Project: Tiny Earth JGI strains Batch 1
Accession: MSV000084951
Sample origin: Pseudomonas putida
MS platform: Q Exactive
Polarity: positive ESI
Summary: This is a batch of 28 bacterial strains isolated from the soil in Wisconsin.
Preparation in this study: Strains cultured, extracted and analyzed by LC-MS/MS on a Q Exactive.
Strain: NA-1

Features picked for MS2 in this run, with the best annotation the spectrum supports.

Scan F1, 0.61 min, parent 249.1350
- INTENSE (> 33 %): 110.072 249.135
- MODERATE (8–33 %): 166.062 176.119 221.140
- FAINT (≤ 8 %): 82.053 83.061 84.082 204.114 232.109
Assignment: Ion formula C12H17N4O2+; adduct and structure open.
Peak formulas, by exact mass: 83.061 = C4H7N2+; 84.082 = C5H10N+; 110.072 = C5H8N3+; 166.062 = C7H8N3O2+ (loss of C5H9N); 176.119 = C10H14N3+ (loss of C2H3NO2); 204.114 = C11H14N3O+ (loss of CH3NO); 232.109 = C12H14N3O2+ (loss of NH3); 249.135 = precursor

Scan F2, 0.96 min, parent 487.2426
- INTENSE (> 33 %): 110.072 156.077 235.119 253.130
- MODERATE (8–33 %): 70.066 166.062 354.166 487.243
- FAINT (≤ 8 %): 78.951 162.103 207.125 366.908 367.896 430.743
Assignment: C22H31N8O5+; most likely C22H30N8O5 as [M+H]+. No structure assigned. Class: Polypeptides.
Chance of each structure for C22H30N8O5 [M+H]+: O=C(O)C(Cc1cnc[nH]1)NC(=O)C1CCCN1C(=O)C(Cc1cnc[nH]1)NC(=O)C1CCCN1 (in silico) (0.19); something else (0.81)
Peak formulas, by exact mass: 70.066 = C4H8N+; 110.072 = C5H8N3+; 156.077 = C6H10N3O2+; 162.103 = C9H12N3+; 166.062 = C7H8N3O2+; 207.125 = C10H15N4O+; 235.119 = C11H15N4O2+; 253.130 = C11H17N4O3+; 487.243 = precursor

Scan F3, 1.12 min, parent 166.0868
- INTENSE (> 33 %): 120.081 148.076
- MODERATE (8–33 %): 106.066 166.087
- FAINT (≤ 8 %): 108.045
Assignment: C9H12NO2+; most likely C9H11NO2 as [M+H]+. No structure assigned.
Peak formulas, by exact mass: 106.066 = C7H8N+ (loss of C2H4O2); 108.045 = C6H6NO+ (loss of C3H6O); 120.081 = C8H10N+ (loss of CH2O2); 148.076 = C9H10NO+ (loss of H2O); 166.087 = precursor

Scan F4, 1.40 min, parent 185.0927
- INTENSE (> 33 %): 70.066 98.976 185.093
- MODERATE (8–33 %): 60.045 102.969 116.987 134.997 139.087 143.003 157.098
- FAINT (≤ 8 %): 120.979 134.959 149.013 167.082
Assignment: C8H13N2O3+; most likely C8H12N2O3 as [M+H]+. No structure assigned. Class: Carboxylic acids and derivatives.
Chance of each structure for C8H12N2O3 [M+H]+: O=C1NC(CO)C(=O)N2CCCC12 (0.34); something else (0.66)
Peak formulas, by exact mass: 60.045 = C2H6NO+; 70.066 = C4H8N+; 139.087 = C7H11N2O+ (loss of CH2O2); 157.098 = C7H13N2O2+ (loss of CO); 167.082 = C8H11N2O2+ (loss of H2O); 185.093 = precursor

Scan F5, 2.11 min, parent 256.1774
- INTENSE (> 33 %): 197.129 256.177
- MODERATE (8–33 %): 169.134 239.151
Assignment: C11H22N5O2+; most likely C11H21N5O2 as [M+H]+. No structure assigned. Class: Carboxylic acids and derivatives.
Chance of each structure for C11H21N5O2 [M+H]+: CC(C)C1NC(=O)C(CCCNC(=N)N)NC1=O (in silico) (0.18); something else (0.82)
Peak formulas, by exact mass: 169.134 = C9H17N2O+ (loss of C2H5N3O); 197.129 = C10H17N2O2+ (loss of CH5N3); 239.151 = C11H19N4O2+ (loss of NH3); 256.177 = precursor

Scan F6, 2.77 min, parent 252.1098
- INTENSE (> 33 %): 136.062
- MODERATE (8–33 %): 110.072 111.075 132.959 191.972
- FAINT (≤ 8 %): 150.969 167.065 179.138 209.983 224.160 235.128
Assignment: Ion formula C10H14N5O3+; adduct and structure open.
Chance of each structure for C10H13N5O3 [M+H]+: Deoxyadenosine, Nc1ncnc2c1ncn2C1CC(O)C(CO)O1 (0.05); cordycepin, Nc1ncnc2c1ncn2C1OC(CO)CC1O (0.05); Oxetanocin A, Nc1ncnc2c1ncn2C1OC(CO)C1CO (0.05); something else (0.85)
Peak formulas, by exact mass: 110.072 = C5H8N3+; 136.062 = C5H6N5+

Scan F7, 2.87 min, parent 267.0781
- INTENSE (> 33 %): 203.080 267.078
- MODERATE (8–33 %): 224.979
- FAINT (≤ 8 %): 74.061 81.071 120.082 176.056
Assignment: C10H16N2NaO3S+; most likely C10H16N2O3S as [M+Na]+. No structure assigned. Class: Carboxylic acids and derivatives. Another ion of the same compound would help confirm this.
Peak formulas, by exact mass: 74.061 = C3H8NO+; 81.071 = C6H9+; 120.082 = C8H10N+; 203.080 = C9H12N2NaO2+ (loss of CH4OS); 267.078 = precursor

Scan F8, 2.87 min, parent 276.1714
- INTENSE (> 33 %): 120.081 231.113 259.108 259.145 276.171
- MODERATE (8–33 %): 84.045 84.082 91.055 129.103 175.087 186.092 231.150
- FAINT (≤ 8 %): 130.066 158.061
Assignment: Best ion formula, uncertain: C15H22N3O2+.
Chance of each structure for C15H21N3O2 [M+H]+: 3-(4-aminobutyl)-6-benzylpiperazine-2,5-dione, NCCCCC1NC(=O)C(Cc2ccccc2)NC1=O (0.38); something else (0.62)
Peak formulas, by exact mass: 84.045 = C4H6NO+; 84.082 = C5H10N+; 91.055 = C7H7+; 120.081 = C8H10N+; 129.103 = C6H13N2O+; 130.066 = C9H8N+; 158.061 = C10H8NO+; 175.087 = C10H11N2O+; 186.092 = C12H12NO+ (loss of C3H10N2O); 231.113 = C13H15N2O2+ (loss of C2H7N); 231.150 = C14H19N2O+ (loss of CH3NO); 259.145 = C15H19N2O2+ (loss of NH3); 276.171 = precursor

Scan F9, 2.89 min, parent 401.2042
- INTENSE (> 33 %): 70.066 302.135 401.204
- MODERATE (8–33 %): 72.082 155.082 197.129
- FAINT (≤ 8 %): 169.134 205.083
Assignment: C17H29N4O7+; most likely C17H28N4O7 as [M+H]+. No structure assigned. Class: Polypeptides.
Chance of each structure for C17H28N4O7 [M+H]+: CC(C)C(N)C(=O)N1CCCC1C(=O)NCC(=O)NC(CCC(=O)O)C(=O)O (in silico) (0.20); something else (0.80)
Peak formulas, by exact mass: 70.066 = C4H8N+; 72.082 = C4H10N+; 155.082 = C7H11N2O2+; 169.134 = C9H17N2O+; 197.129 = C10H17N2O2+; 205.083 = C7H13N2O5+; 302.135 = C12H20N3O6+ (loss of C5H9NO); 401.204 = precursor

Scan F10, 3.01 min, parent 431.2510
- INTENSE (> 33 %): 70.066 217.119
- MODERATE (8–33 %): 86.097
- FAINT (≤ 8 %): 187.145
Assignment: C19H35N4O7+; most likely C19H34N4O7 as [M+H]+. No structure assigned. Class: Polypeptides.
Chance of each structure for C19H34N4O7 [M+H]+: CCC(C)C(N)C(=O)NC(C(=O)N1CCCC1C(=O)NC(C(=O)O)C(C)O)C(C)O (in silico) (0.20); something else (0.80)
Peak formulas, by exact mass: 70.066 = C4H8N+; 86.097 = C5H12N+; 187.145 = C9H19N2O2+; 217.119 = C9H17N2O4+

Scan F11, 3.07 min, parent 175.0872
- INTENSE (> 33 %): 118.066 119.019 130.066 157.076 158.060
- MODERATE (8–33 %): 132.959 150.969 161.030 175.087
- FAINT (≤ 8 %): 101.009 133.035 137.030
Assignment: Ion formula C10H11N2O+; adduct and structure open. May be an in-source fragment.
Peak formulas, by exact mass: 118.066 = C8H8N+ (loss of C2H3NO); 130.066 = C9H8N+ (loss of CH3NO); 157.076 = C10H9N2+ (loss of H2O); 158.060 = C10H8NO+ (loss of NH3); 175.087 = precursor

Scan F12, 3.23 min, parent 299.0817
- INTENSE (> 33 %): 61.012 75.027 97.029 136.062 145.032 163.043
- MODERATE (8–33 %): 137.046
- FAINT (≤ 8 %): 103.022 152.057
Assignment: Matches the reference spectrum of 5'-Methylthioinosine. Formula C11H14N4O4S, ion [M+H]+, structure CSCC1OC(n2cnc3c(=O)nc[nH]c32)C(O)C1O. Stereochemistry is not determined. Class: Nucleosides, nucleotides, and analogues > 5-deoxyribonucleosides.
Peak formulas, by exact mass: 61.012 = C2H5S+; 75.027 = C3H7S+; 97.029 = C5H5O2+; 103.022 = C4H7OS+; 137.046 = C5H5N4O+ (*n1cnc2c(=O)nc[nH]c21); 145.032 = C6H9O2S+; 163.043 = C6H11O3S+ (*C1OC(CSC)C(O)C1O)

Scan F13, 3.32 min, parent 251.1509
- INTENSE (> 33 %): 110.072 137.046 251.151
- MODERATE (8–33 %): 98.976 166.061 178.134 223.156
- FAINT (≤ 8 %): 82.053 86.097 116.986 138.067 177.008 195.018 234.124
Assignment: C12H19N4O2+; most likely C12H18N4O2 as [M+H]+. No structure assigned.
Chance of each structure for C12H18N4O2 [M+H]+: Cyclo(histidyl-leucyl), CC(C)CC1NC(=O)C(Cc2cnc[nH]2)NC1=O (0.20); something else (0.80)
Peak formulas, by exact mass: 86.097 = C5H12N+; 110.072 = C5H8N3+; 137.046 = C5H5N4O+; 138.067 = C6H8N3O+; 166.061 = C7H8N3O2+ (loss of C5H11N); 178.134 = C10H16N3+ (loss of C2H3NO2); 223.156 = C11H19N4O+ (loss of CO); 234.124 = C12H16N3O2+ (loss of NH3); 251.151 = precursor

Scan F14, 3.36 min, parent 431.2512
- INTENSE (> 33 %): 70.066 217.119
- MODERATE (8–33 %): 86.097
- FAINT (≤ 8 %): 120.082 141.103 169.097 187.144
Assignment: C19H35N4O7+; most likely C19H34N4O7 as [M+H]+. No structure assigned. Class: Polypeptides.
Chance of each structure for C19H34N4O7 [M+H]+: CCC(C)C(N)C(=O)NC(C(=O)N1CCCC1C(=O)NC(C(=O)O)C(C)O)C(C)O (in silico) (0.20); something else (0.80)
Peak formulas, by exact mass: 70.066 = C4H8N+; 86.097 = C5H12N+; 120.082 = C8H10N+; 141.103 = C7H13N2O+; 169.097 = C8H13N2O2+; 187.144 = C9H19N2O2+; 217.119 = C9H17N2O4+

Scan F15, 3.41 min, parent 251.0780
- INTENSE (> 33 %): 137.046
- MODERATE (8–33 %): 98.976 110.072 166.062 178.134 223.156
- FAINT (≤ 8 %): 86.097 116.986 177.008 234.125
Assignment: C10H11N4O4+; most likely C10H10N4O4 as [M+H]+. No structure assigned.
Chance of each structure: Inosine, O=c1nc[nH]c2c1ncn2C1OC(CO)C(O)C1O as [M+H-H2O]+ (0.10); O=c1[nH]cnc2c1ncn2C1C=C(O)C(CO)O1 as [M+H]+ (in silico) (0.06); O=c1[nH]cnc2c1ncn2C1OC(CO)C2OC21 as [M+H]+ (0.06); OCC1C=C(O)C(n2cnc3c(O)ncnc32)O1 as [M+H]+ (in silico) (0.04); something else (0.74)
Peak formulas, by exact mass: 110.072 = C5H8N3+; 137.046 = C5H5N4O+; 166.062 = C7H8N3O2+ (loss of C3H3NO2)

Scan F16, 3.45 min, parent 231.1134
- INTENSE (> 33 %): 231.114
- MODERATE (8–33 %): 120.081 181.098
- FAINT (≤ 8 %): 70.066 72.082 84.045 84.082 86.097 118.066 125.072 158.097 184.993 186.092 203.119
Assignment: Ion formula C13H15N2O2+; adduct and structure open. Class: Carboxylic acids and derivatives.
Chance of each structure for C13H16N2O3 [M+H-H2O]+: 4-amino-5-(2,3-dihydroindol-1-yl)-5-oxopentanoic acid, NC(CCC(=O)O)C(=O)N1CCc2ccccc21 (0.12); 2-amino-5-(2,3-dihydroindol-1-yl)-5-oxopentanoic acid, NC(CCC(=O)N1CCc2ccccc21)C(=O)O (0.09); something else (0.79)
Peak formulas, by exact mass: 70.066 = C4H8N+; 72.082 = C4H10N+; 84.045 = C4H6NO+; 84.082 = C5H10N+; 118.066 = C8H8N+; 120.081 = C8H10N+; 125.072 = C6H9N2O+; 158.097 = C11H12N+ (loss of C2H3NO2); 181.098 = C9H13N2O2+ (loss of C4H2); 186.092 = C12H12NO+ (loss of CH3NO); 203.119 = C12H15N2O+ (loss of CO); 231.114 = precursor

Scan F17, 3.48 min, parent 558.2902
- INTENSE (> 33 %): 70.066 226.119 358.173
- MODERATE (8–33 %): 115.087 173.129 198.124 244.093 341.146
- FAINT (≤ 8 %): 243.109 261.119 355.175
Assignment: C23H40N7O9+; most likely C23H39N7O9 as [M+H]+. No structure assigned. Class: Polypeptides.
Chance of each structure for C23H39N7O9 [M+H]+: CC(C)CC(NC(=O)C(N)CO)C(=O)N1CCCC1C(=O)NC(CCC(N)=O)C(=O)NC(CC(N)=O)C(=O)O (0.16); CCC(C)C(NC(=O)C(N)CO)C(=O)N1CCCC1C(=O)NC(CCC(N)=O)C(=O)NC(CC(N)=O)C(=O)O (in silico) (0.09); something else (0.75)
Peak formulas, by exact mass: 70.066 = C4H8N+; 115.087 = C5H11N2O+; 173.129 = C8H17N2O2+; 198.124 = C9H16N3O2+; 226.119 = C10H16N3O3+; 244.093 = C9H14N3O5+; 358.173 = C14H24N5O6+

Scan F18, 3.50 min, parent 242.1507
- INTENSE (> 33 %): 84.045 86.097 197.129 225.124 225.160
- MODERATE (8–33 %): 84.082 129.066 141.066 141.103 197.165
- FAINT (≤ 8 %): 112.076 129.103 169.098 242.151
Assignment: C11H20N3O3+; most likely C11H19N3O3 as [M+H]+. No structure assigned.
Chance of each structure for C11H19N3O3 [M+H]+: CC(C)CC1NC(=O)C(CCC(N)=O)NC1=O (0.48); NCCCCC1NC(=O)C2CC(O)CN2C1=O (in silico) (0.03); something else (0.49)
Peak formulas, by exact mass: 84.045 = C4H6NO+; 84.082 = C5H10N+; 86.097 = C5H12N+; 112.076 = C6H10NO+; 129.066 = C5H9N2O2+; 129.103 = C6H13N2O+; 141.066 = C6H9N2O2+; 141.103 = C7H13N2O+; 169.098 = C8H13N2O2+ (loss of C3H7NO); 197.129 = C10H17N2O2+ (loss of CH3NO); 225.124 = C11H17N2O3+ (loss of NH3); 242.151 = precursor

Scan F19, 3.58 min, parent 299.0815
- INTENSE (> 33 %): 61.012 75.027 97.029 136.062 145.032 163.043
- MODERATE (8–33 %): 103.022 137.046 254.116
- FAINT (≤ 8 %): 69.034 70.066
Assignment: Neutral formula C11H14N4O4S ([M+H]+); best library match 5'-Methylthioinosine, SMILES CSCC1OC(n2cnc3c(=O)nc[nH]c32)C(O)C1O.
Peak formulas, by exact mass: 61.012 = C2H5S+; 69.034 = C4H5O+; 75.027 = C3H7S+; 97.029 = C5H5O2+; 103.022 = C4H7OS+; 137.046 = C5H5N4O+ (*n1cnc2c(=O)nc[nH]c21); 145.032 = C6H9O2S+; 163.043 = C6H11O3S+ (*C1OC(CSC)C(O)C1O)

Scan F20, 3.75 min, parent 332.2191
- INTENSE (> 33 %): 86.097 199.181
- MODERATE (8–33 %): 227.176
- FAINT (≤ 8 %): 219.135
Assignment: C15H30N3O5+; most likely C15H29N3O5 as [M+H]+. No structure assigned. Class: Polypeptides.
Peak formulas, by exact mass: 86.097 = C5H12N+; 199.181 = C11H23N2O+; 219.135 = C9H19N2O4+; 227.176 = C12H23N2O2+

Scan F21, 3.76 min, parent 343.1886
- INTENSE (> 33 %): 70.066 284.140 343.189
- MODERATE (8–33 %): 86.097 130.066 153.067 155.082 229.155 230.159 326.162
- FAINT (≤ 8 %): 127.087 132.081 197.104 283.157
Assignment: Ion formula C17H23N6O2+; adduct and structure open.
Chance of each structure for C17H22N6O2 [M+H]+: NC(N)=NCCCC1NC(=O)C(Cc2c[nH]c3ccccc23)NC1=O (0.40); something else (0.60)
Peak formulas, by exact mass: 70.066 = C4H8N+; 86.097 = C5H12N+; 127.087 = C6H11N2O+; 130.066 = C9H8N+; 132.081 = C9H10N+; 153.067 = C7H9N2O2+; 155.082 = C7H11N2O2+; 197.104 = C8H13N4O2+; 283.157 = C16H19N4O+ (loss of CH4N2O); 284.140 = C16H18N3O2+ (loss of CH5N3); 326.162 = C17H20N5O2+ (loss of NH3); 343.189 = precursor

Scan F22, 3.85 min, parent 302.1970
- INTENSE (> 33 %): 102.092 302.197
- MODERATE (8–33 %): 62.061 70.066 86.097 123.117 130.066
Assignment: C15H28NO5+; most likely C15H27NO5 as [M+H]+. No structure assigned.
Chance of each structure for C15H27NO5 [M+H]+: CC1(C)CC(OC(=O)CCC(=O)O)CC(C)(C)N1CCO (0.62); CC1(C)CC(O)CC(C)(C)N1CCOC(=O)CCC(=O)O (0.05); CCON1C(C)(C)CC(OC(=O)CCC(=O)O)CC1(C)C (0.04); CC(O)N1C(C)(C)CC(OC(=O)CCC(=O)O)CC1(C)C (0.03); something else (0.26)
Peak formulas, by exact mass: 62.061 = C2H8NO+; 70.066 = C4H8N+; 86.097 = C5H12N+; 102.092 = C5H12NO+; 123.117 = C9H15+; 130.066 = C9H8N+; 302.197 = precursor

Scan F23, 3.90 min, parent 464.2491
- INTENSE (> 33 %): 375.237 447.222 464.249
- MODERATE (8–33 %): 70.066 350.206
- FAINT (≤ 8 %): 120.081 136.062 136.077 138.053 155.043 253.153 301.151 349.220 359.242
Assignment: C20H35N5NaO6+; most likely C20H35N5O6 as [M+Na]+. No structure assigned.
Chance of each structure for C20H35N5O6 [M+Na]+: CC(C)CC(N)C(=O)NC(C(=O)N1CCCC1C(=O)NC(CC(N)=O)C(=O)O)C(C)C (in silico) (0.13); CCC(C)C(N)C(=O)NC(C(=O)N1CCCC1C(=O)NC(CC(N)=O)C(=O)O)C(C)C (in silico) (0.03); something else (0.84)
Peak formulas, by exact mass: 70.066 = C4H8N+; 120.081 = C8H10N+; 136.062 = C5H6N5+; 136.077 = C8H10NO+; 138.053 = C5H9NNaO2+; 155.043 = C4H8N2NaO3+; 359.242 = C18H32N4NaO2+; 375.237 = C18H32N4NaO3+ (loss of C2H3NO3); 447.222 = C20H32N4NaO6+ (loss of NH3); 464.249 = precursor

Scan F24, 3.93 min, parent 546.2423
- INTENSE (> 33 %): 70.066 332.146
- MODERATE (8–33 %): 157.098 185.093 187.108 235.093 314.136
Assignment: C22H36N5O11+; most likely C22H35N5O11 as [M+H]+. No structure assigned. Class: Polypeptides.
Chance of each structure for C22H35N5O11 [M+H]+: CC(C)C(NC(=O)C(N)CC(=O)O)C(=O)N1CCCC1C(=O)NC(CO)C(=O)NC(CCC(=O)O)C(=O)O (in silico) (0.08); CC(C)C(N)C(=O)NC(CC(=O)O)C(=O)N1CCCC1C(=O)NC(CO)C(=O)NC(CCC(=O)O)C(=O)O (in silico) (0.04); something else (0.88)
Peak formulas, by exact mass: 70.066 = C4H8N+; 157.098 = C7H13N2O2+; 185.093 = C8H13N2O3+; 187.108 = C8H15N2O3+; 235.093 = C8H15N2O6+; 314.136 = C13H20N3O6+; 332.146 = C13H22N3O7+

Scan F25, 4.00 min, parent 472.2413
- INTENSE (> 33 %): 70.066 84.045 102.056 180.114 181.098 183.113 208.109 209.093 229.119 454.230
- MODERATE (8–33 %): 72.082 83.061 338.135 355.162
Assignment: C20H34N5O8+; most likely C20H33N5O8 as [M+H]+. No structure assigned.
Chance of each structure for C20H33N5O8 [M+H]+: CC(C)C(NC(=O)C(CCC(=O)O)NC(=O)C1CCCN1C(=O)C(N)CCC(N)=O)C(=O)O (in silico) (0.12); something else (0.88)
Peak formulas, by exact mass: 70.066 = C4H8N+; 72.082 = C4H10N+; 83.061 = C4H7N2+; 84.045 = C4H6NO+; 102.056 = C4H8NO2+; 180.114 = C9H14N3O+; 181.098 = C9H13N2O2+; 183.113 = C9H15N2O2+; 208.109 = C10H14N3O2+; 209.093 = C10H13N2O3+; 229.119 = C10H17N2O4+; 338.135 = C15H20N3O6+; 355.162 = C15H23N4O6+; 454.230 = C20H32N5O7+ (loss of H2O)

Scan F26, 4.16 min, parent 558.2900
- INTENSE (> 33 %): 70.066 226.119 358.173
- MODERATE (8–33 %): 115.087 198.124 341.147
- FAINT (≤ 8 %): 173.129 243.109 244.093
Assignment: C23H40N7O9+; most likely C23H39N7O9 as [M+H]+. No structure assigned.
Chance of each structure for C23H39N7O9 [M+H]+: CC(C)CC(NC(=O)C(N)CO)C(=O)N1CCCC1C(=O)NC(CCC(N)=O)C(=O)NC(CC(N)=O)C(=O)O (0.06); CCC(C)C(NC(=O)C(N)CO)C(=O)N1CCCC1C(=O)NC(CCC(N)=O)C(=O)NC(CC(N)=O)C(=O)O (in silico) (0.06); something else (0.88)
Peak formulas, by exact mass: 70.066 = C4H8N+; 115.087 = C5H11N2O+; 173.129 = C8H17N2O2+; 198.124 = C9H16N3O2+; 226.119 = C10H16N3O3+; 244.093 = C9H14N3O5+; 341.147 = C14H21N4O6+; 358.173 = C14H24N5O6+

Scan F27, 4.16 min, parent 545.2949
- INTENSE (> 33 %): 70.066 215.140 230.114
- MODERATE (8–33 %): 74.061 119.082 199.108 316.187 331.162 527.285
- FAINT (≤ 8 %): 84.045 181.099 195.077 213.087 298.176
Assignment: C23H41N6O9+; most likely C23H40N6O9 as [M+H]+. No structure assigned. Class: Polypeptides.
Peak formulas, by exact mass: 70.066 = C4H8N+; 74.061 = C3H8NO+; 84.045 = C4H6NO+; 119.082 = C4H11N2O2+; 181.099 = C9H13N2O2+; 195.077 = C9H11N2O3+; 199.108 = C9H15N2O3+; 213.087 = C9H13N2O4+; 215.140 = C10H19N2O3+; 230.114 = C9H16N3O4+; 316.187 = C12H24N6O4+•; 331.162 = C13H23N4O6+; 527.285 = C23H39N6O8+ (loss of H2O)

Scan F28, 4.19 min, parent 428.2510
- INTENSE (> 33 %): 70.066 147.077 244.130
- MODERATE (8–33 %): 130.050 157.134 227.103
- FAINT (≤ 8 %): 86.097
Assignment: C19H34N5O6+; most likely C19H33N5O6 as [M+H]+. No structure assigned. Class: Polypeptides.
Chance of each structure for C19H33N5O6 [M+H]+: CCC(C)C(NC(=O)C(C)N)C(=O)N1CCCC1C(=O)NC(CCC(N)=O)C(=O)O (in silico) (0.10); CC(C)CC(NC(=O)C(C)N)C(=O)N1CCCC1C(=O)NC(CCC(N)=O)C(=O)O (in silico) (0.07); something else (0.83)
Peak formulas, by exact mass: 70.066 = C4H8N+; 86.097 = C5H12N+; 130.050 = C5H8NO3+; 147.077 = C5H11N2O3+; 157.134 = C8H17N2O+; 227.103 = C10H15N2O4+; 244.130 = C10H18N3O4+

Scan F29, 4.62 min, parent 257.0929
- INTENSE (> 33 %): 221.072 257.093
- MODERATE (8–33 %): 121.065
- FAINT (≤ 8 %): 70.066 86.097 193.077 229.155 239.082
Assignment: C14H13N2O3+; most likely C14H12N2O3 as [M+H]+. No structure assigned.
Peak formulas, by exact mass: 70.066 = C4H8N+; 121.065 = C8H9O+; 193.077 = C13H9N2+ (loss of CH2O2 + H2O); 221.072 = C14H9N2O+ (loss of 2 H2O); 239.082 = C14H11N2O2+ (loss of H2O); 257.093 = precursor

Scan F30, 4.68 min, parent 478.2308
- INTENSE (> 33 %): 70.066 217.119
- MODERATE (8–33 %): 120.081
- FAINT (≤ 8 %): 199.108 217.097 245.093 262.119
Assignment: Ion formula C22H32N5O7+; adduct and structure open.
Peak formulas, by exact mass: 70.066 = C4H8N+; 120.081 = C8H10N+; 199.108 = C9H15N2O3+; 217.097 = C12H13N2O2+; 217.119 = C9H17N2O4+; 245.093 = C13H13N2O3+; 262.119 = C13H16N3O3+
